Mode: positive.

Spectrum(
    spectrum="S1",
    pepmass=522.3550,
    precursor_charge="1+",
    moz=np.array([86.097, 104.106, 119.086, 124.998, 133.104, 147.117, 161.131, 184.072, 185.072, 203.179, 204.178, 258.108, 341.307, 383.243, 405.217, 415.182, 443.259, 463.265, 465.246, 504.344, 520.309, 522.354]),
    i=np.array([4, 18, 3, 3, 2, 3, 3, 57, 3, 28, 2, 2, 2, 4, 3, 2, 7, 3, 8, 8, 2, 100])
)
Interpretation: Fragments are those of a lysophosphatidylcholine. Mass fits LPC 18:1, C26H52NO7P, as [M+H]+. The chain is known only by its carbons and double bonds. RT 366 s.

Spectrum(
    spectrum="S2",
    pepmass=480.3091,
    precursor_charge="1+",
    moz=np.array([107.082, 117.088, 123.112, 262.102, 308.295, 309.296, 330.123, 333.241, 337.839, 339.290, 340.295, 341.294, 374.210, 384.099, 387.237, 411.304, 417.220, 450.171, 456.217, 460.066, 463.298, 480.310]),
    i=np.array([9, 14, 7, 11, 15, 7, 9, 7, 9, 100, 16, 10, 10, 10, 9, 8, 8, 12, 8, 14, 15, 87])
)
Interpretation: lysophosphatidylethanolamine; LPE 18:1; C23H46NO7P; [M+H]+. RT 363 s.

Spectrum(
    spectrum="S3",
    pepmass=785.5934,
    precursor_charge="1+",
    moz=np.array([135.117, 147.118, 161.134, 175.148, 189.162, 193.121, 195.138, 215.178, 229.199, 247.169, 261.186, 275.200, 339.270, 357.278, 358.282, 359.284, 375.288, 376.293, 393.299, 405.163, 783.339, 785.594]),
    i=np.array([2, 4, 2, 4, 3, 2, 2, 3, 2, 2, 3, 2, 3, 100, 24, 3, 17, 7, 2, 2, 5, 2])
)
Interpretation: Fragment formulas: 375.288 C24H39O3+, 357.278 C24H37O2+, 175.148 C13H19+. Composition C48H81O8+; not identified further. Class: Steroids and steroid derivatives. RT 324 s.

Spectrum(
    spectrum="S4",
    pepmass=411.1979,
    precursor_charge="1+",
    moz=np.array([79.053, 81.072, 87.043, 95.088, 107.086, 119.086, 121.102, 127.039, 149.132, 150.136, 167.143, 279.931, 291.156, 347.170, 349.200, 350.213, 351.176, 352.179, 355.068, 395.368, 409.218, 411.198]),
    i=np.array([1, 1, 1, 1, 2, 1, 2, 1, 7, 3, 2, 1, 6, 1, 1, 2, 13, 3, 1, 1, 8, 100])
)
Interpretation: Likely formula C19H32O8 ([M+Na]+, ion C19H32NaO8+). Class: Carboxylic acids and derivatives. RT 320 s.

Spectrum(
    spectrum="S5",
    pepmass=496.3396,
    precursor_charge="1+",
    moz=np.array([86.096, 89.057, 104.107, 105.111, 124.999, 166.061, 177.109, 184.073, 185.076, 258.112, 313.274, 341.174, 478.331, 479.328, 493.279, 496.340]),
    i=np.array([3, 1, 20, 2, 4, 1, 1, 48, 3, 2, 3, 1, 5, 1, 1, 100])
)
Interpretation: lysophosphatidylcholine; LPC 16:0; C24H50NO7P; [M+H]+. RT 356 s.

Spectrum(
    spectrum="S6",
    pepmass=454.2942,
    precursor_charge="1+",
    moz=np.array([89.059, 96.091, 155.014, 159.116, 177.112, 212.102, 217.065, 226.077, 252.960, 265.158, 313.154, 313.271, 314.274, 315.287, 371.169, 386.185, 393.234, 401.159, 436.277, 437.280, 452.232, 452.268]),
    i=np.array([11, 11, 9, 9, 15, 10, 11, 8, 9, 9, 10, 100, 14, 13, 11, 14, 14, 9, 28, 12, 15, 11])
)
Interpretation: LPE 16:0, C21H44NO7P, [M+H]+; lysophosphatidylethanolamine by its class-specific fragments. Branching and the place of the chain on the backbone are not determined. RT 353 s.

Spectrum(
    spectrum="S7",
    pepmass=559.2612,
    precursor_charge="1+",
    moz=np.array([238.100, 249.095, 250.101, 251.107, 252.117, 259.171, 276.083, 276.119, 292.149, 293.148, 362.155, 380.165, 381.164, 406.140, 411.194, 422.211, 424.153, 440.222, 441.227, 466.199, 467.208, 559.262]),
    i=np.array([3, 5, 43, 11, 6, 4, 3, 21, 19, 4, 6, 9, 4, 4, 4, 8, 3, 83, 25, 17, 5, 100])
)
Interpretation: Peaks explained: 292.149 C20H19FN+, 252.117 C17H15FN+, 250.101 C17H13FN+. Likely formula C33H35FN2O5 ([M+H]+, ion C33H36FN2O5+). Class: Pyrroles. RT 321 s.

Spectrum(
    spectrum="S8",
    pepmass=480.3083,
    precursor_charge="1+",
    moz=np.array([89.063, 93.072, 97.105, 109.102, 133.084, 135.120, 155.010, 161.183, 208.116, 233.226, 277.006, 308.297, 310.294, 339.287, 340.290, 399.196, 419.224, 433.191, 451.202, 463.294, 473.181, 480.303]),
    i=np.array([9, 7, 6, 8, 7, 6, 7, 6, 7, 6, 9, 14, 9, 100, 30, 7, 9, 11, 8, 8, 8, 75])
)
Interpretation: Fragments are those of a lysophosphatidylethanolamine. Mass fits LPE 18:1, C23H46NO7P, as [M+H]+. RT 362 s.

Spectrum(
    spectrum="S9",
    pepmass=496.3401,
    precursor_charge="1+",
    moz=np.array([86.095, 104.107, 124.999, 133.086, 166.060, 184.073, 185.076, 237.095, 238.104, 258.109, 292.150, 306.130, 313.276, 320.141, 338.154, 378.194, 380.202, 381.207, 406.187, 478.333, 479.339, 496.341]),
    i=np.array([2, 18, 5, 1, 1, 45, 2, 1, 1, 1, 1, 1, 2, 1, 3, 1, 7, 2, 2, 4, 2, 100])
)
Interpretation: Assigned ions: 184.073 C5H15NO4P+, 104.107 C5H14NO+. Level 3: LPC 16:0 | C24H50NO7P | [M+H]+. RT 357 s.

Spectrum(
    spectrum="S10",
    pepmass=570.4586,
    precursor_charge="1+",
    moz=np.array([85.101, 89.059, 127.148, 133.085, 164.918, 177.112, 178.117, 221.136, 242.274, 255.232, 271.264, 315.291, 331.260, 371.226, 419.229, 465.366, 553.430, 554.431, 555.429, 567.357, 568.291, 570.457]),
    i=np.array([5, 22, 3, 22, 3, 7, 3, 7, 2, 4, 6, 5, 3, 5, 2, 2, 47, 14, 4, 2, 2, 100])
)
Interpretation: Assigned ions: 553.430 C29H61O9+, 371.226 C16H35O9+, 271.264 C17H35O2+, 133.085 C6H13O3+, 89.059 C4H9O2+, 85.101 C6H13+. Likely formula C29H60O9 ([M+NH4]+, ion C29H64NO9+). Class: Organooxygen compounds. RT 418 s.
Candidates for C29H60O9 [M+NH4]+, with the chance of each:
  33% CCCCCCCCCCCCCOCCOCCOCCOCCOCCOCCOCCOCCO
  7% CC(C)CCCCCCCCCCOCCOCCOCCOCCOCCOCCOCCOCCO
  60% other

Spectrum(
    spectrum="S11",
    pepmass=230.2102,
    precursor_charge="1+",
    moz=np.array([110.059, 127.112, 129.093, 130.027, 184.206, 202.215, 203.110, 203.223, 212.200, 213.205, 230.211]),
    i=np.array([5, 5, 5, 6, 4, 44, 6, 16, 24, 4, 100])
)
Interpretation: Likely formula C13H27NO2 ([M+H]+, ion C13H28NO2+). RT 318 s.

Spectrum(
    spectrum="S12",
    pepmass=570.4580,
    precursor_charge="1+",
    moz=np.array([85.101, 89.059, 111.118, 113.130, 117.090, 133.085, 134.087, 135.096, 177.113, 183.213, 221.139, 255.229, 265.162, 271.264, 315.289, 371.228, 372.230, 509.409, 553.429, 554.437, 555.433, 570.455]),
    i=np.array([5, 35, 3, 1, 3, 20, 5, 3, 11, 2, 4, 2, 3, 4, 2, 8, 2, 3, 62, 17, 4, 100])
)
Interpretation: Likely formula C29H60O9 ([M+NH4]+, ion C29H64NO9+). Class: Organooxygen compounds. RT 417 s.
Candidates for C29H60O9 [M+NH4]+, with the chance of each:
  33% CCCCCCCCCCCCCOCCOCCOCCOCCOCCOCCOCCOCCO
  7% CC(C)CCCCCCCCCCOCCOCCOCCOCCOCCOCCOCCOCCO
  60% other

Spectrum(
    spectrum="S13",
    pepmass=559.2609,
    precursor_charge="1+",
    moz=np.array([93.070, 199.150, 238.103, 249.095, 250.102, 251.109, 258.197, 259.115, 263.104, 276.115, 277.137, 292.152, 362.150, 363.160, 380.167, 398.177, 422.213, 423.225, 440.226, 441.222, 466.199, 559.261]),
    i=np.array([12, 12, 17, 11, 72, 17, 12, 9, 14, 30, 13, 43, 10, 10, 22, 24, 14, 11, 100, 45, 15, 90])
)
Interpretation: Likely formula C33H35FN2O5 ([M+H]+, ion C33H36FN2O5+). Class: Pyrroles. RT 322 s.

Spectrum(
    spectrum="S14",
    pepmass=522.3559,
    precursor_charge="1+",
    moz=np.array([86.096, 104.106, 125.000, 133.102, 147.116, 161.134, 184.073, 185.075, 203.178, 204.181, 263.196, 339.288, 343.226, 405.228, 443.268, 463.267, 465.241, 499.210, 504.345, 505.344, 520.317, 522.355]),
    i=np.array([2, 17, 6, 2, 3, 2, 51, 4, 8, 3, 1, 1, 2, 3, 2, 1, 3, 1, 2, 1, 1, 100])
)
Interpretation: LPC 18:1, C26H52NO7P, [M+H]+; lysophosphatidylcholine by its class-specific fragments. RT 365 s.

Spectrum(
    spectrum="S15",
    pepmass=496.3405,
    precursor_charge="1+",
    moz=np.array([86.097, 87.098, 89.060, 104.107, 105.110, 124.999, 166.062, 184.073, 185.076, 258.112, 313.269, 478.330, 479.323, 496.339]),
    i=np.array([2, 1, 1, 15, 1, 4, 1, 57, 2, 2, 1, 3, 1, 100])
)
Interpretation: Main product ions: 478.330 C24H49NO6P+, 184.073 C5H15NO4P+, 124.999 C2H6O4P+, 104.107 C5H14NO+. lysophosphatidylcholine; LPC 16:0; C24H50NO7P; [M+H]+. Branching and the place of the chain on the backbone are not determined. RT 356 s.

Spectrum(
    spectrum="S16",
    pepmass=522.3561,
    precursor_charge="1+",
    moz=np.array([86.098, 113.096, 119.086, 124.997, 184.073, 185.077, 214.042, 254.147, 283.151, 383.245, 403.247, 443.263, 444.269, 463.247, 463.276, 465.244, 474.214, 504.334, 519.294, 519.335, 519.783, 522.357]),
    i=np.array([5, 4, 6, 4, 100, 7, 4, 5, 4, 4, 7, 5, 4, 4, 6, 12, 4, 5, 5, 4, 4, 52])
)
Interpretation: Composition C26H53NO7P+; not identified further. Class: Glycerophospholipids. RT 360 s.

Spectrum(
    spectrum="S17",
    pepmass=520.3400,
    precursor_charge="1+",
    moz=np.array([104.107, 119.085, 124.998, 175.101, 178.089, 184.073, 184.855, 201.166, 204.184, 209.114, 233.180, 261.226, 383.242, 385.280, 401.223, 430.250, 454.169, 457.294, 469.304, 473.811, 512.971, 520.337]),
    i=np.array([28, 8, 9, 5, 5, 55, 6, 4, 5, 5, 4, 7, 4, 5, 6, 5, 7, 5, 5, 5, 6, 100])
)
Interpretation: Main product ions: 184.073 C5H15NO4P+, 119.085 C9H11+, 104.107 C5H14NO+. LPC 18:2, C26H50NO7P, [M+H]+; lysophosphatidylcholine by its class-specific fragments. RT 346 s.

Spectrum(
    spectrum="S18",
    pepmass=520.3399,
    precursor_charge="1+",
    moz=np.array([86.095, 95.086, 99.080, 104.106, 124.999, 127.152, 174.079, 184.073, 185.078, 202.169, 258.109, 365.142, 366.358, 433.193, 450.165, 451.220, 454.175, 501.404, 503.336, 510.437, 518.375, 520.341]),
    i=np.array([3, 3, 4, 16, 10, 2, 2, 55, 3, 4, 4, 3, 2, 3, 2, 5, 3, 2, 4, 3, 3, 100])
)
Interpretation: lysophosphatidylcholine; LPC 18:2; C26H50NO7P; [M+H]+. RT 344 s.

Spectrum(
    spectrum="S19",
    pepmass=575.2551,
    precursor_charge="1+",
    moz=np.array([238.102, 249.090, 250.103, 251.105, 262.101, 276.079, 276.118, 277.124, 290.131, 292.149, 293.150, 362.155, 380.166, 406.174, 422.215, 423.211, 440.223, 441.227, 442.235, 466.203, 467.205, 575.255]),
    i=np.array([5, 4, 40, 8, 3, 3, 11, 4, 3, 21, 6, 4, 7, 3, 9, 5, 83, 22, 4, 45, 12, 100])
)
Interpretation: para-Hydroxyatorvastatin, CC(C)c1c(C(=O)Nc2ccc(O)cc2)c(-c2ccccc2)c(-c2ccc(F)cc2)n1CCC(O)CC(O)CC(=O)O or a close isomer (C33H35FN2O6, [M+H]+). Class: Pyrroles. RT 313 s.
Candidates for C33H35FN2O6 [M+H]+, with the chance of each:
  41% para-Hydroxyatorvastatin, CC(C)c1c(C(=O)Nc2ccc(O)cc2)c(-c2ccccc2)c(-c2ccc(F)cc2)n1CCC(O)CC(O)CC(=O)O
  12% ortho-Hydroxyatorvastatin, CC(C)c1c(C(=O)Nc2ccccc2O)c(-c2ccccc2)c(-c2ccc(F)cc2)n1CCC(O)CC(O)CC(=O)O
  47% other

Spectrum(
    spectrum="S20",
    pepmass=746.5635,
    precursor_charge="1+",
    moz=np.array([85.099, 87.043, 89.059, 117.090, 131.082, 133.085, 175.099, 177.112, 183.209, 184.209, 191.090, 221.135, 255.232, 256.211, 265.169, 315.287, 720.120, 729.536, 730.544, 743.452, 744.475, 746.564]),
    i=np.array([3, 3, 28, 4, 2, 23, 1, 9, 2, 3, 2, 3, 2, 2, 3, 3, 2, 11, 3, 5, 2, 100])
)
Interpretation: Likely formula C37H76O13 ([M+NH4]+, ion C37H80NO13+). Class: Organooxygen compounds. RT 413 s.
Candidates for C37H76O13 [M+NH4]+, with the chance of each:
  34% CCCCCCCCCCCCCOCCOCCOCCOCCOCCOCCOCCOCCOCCOCCOCCOCCO
  6% CC(C)CCCCCCCCCCOCCOCCOCCOCCOCCOCCOCCOCCOCCOCCOCCOCCO
  60% other

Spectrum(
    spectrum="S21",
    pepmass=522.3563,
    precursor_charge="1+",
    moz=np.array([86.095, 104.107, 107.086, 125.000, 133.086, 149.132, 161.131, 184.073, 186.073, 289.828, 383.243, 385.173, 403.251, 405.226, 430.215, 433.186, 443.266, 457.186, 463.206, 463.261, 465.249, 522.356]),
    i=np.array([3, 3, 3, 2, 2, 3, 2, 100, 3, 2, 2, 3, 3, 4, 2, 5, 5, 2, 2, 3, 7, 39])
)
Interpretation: lysophosphatidylcholine; LPC 18:1; C26H52NO7P; [M+H]+. The chain is known only by its carbons and double bonds. RT 359 s.

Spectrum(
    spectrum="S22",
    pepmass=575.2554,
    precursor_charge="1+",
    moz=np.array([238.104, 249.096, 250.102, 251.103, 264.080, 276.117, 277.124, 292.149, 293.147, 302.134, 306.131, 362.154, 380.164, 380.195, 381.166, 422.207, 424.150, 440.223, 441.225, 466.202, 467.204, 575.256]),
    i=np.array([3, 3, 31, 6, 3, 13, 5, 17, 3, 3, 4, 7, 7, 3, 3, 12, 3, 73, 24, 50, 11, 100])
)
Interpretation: para-Hydroxyatorvastatin, CC(C)c1c(C(=O)Nc2ccc(O)cc2)c(-c2ccccc2)c(-c2ccc(F)cc2)n1CCC(O)CC(O)CC(=O)O or a close isomer (C33H35FN2O6, [M+H]+). Class: Pyrroles. RT 312 s.
Candidates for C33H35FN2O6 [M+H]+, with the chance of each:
  41% para-Hydroxyatorvastatin, CC(C)c1c(C(=O)Nc2ccc(O)cc2)c(-c2ccccc2)c(-c2ccc(F)cc2)n1CCC(O)CC(O)CC(=O)O
  12% ortho-Hydroxyatorvastatin, CC(C)c1c(C(=O)Nc2ccccc2O)c(-c2ccccc2)c(-c2ccc(F)cc2)n1CCC(O)CC(O)CC(=O)O
  47% other

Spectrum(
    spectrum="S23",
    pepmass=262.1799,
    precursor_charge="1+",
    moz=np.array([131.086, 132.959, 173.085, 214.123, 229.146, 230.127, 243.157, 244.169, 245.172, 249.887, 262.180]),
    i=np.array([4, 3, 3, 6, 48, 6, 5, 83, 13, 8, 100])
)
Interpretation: Likely formula C16H23NO2 ([M+H]+, ion C16H24NO2+). RT 341 s.

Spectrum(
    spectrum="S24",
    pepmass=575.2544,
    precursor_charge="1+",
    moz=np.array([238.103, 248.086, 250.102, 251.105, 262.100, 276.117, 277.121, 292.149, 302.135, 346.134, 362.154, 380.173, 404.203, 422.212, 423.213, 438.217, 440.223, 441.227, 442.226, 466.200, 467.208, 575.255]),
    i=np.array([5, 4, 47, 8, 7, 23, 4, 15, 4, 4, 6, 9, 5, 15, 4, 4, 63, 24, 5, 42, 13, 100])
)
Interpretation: para-Hydroxyatorvastatin, CC(C)c1c(C(=O)Nc2ccc(O)cc2)c(-c2ccccc2)c(-c2ccc(F)cc2)n1CCC(O)CC(O)CC(=O)O or a close isomer (C33H35FN2O6, [M+H]+). Class: Pyrroles. RT 314 s.
Candidates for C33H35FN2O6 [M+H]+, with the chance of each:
  40% para-Hydroxyatorvastatin, CC(C)c1c(C(=O)Nc2ccc(O)cc2)c(-c2ccccc2)c(-c2ccc(F)cc2)n1CCC(O)CC(O)CC(=O)O
  12% ortho-Hydroxyatorvastatin, CC(C)c1c(C(=O)Nc2ccccc2O)c(-c2ccccc2)c(-c2ccc(F)cc2)n1CCC(O)CC(O)CC(=O)O
  48% other

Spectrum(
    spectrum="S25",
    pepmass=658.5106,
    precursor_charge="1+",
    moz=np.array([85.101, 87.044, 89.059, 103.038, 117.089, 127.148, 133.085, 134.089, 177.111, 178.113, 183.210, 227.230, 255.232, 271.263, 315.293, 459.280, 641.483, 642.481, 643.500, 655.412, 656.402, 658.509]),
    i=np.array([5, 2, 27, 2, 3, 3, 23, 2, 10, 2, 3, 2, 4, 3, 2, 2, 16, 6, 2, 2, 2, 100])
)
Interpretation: Composition C33H72NO11+; not identified further. Class: Organooxygen compounds. RT 414 s.

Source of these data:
Organism: Homo sapiens
Mass spectrometer: maXis impact HD
This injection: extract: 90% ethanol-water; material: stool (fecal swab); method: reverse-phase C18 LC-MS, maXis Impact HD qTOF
Study: American Gut Phase 1 - Metabolomics
